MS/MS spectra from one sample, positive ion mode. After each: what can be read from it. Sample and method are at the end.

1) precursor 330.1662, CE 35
{60.044, 31}(C2H6NO+) {84.044, 14}(C4H6NO+) {86.096, 58}(C5H12N+) {87.100, 2} {88.039, 11}(C3H6NO2+) {106.050, 100}(C3H8NO3+) {107.053, 5} {129.066, 6}(C5H9N2O2+)
{141.066, 6}(C6H9N2O2+) {197.128, 73}(C10H17N2O2+) {198.132, 8} {201.123, 3} {225.123, 6}(C11H17N2O3+) {312.156, 4}(C14H22N3O5+ (H2O lost))
What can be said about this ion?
The ion is C14H24N3O6+. Class: Carboxylic acids and derivatives. Confidence 1.00. Observed at 4.8 min.
Chance of each structure: Glu-Leu-Ser, CC(C)CC(NC(=O)C(N)CCC(=O)O)C(=O)NC(CO)C(=O)O as [M+H-H2O]+ (0.12); CC(C)CC(NC(=O)C1CCC(=O)N1)C(=O)NC(CO)C(=O)O as [M+H]+ (in silico) (0.07); Glu-Ile-Ser, CCC(C)C(NC(=O)C(N)CCC(=O)O)C(=O)NC(CO)C(=O)O as [M+H-H2O]+ (0.04); something else (0.77)

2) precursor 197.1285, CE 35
{68.049, 3} {84.081, 30}(C5H10N+) {130.086, 17}(C6H12NO2+ (C4H5N lost)) {134.096, 100}(C9H12N+ (CH5NO2 lost)) {135.100, 9} {151.123, 2} {197.128, 28}(C10H17N2O2+ (precursor))
Identity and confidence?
The ion is C10H17N2O2+. Class: Carboxylic acids and derivatives. Confidence 1.00. Observed at 5.0 min.

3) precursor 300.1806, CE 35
{57.034, 17}(C3H5O+) {60.081, 11}(C3H10N+) {81.070, 3} {83.049, 4} {84.044, 2} {85.028, 34}(C4H5O2+) {93.070, 3} {95.085, 3}
{97.065, 5}(C6H9O+) {111.080, 4} {122.027, 3} {129.066, 5} {130.050, 8}(C5H8NO3+) {137.060, 5}(C8H9O2+) {139.075, 100}(C8H11O2+) {140.079, 9}
{144.102, 5}(C7H14NO2+) {147.076, 3} {154.086, 2} {175.112, 3} {179.070, 4} {182.117, 3} {209.974, 2} {211.953, 2}
{236.985, 2} {241.107, 12}(C12H17O5+ (C3H9N lost)) {254.995, 6} {300.181, 43}(C15H26NO5+ (precursor))
What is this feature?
The ion is C15H26NO5+. Class: Fatty Acyls. Confidence 1.00. Observed at 5.0 min.

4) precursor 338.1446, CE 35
{70.029, 3} {81.070, 11}(C6H9+) {85.065, 17}(C5H9O+) {109.065, 11}(C7H9O+) {120.081, 27} {127.050, 8} {127.075, 100}(C7H11O2+) {128.079, 7}
{141.018, 5}(C6H5O4+) {145.061, 11} {163.039, 4} {166.086, 23}(C9H12NO2+) {167.089, 3} {173.055, 6} {177.102, 5} {223.107, 3}
{274.118, 5}
What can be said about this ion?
The ion is C13H24NO9+. Confidence 0.95. Observed at 4.8 min.

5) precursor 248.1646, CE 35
{203.107, 1}(C13H15O2+ (C2H7N lost)) {233.141, 6}(C14H19NO2+•) {234.145, 1} {248.164, 100}(C15H22NO2+ (precursor))
What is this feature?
The ion is C15H22NO2+. Confidence 0.96. Observed at 4.9 min.

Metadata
Mass spectrometer: Thermo Orbitrap Exploris 480
Run type: pooled QC
Sample metadata: material: Urine; chromatography: Reversed phase; ACQUITY UPLC HSS C18 (100 x 2.1mm,1.8um)
Study: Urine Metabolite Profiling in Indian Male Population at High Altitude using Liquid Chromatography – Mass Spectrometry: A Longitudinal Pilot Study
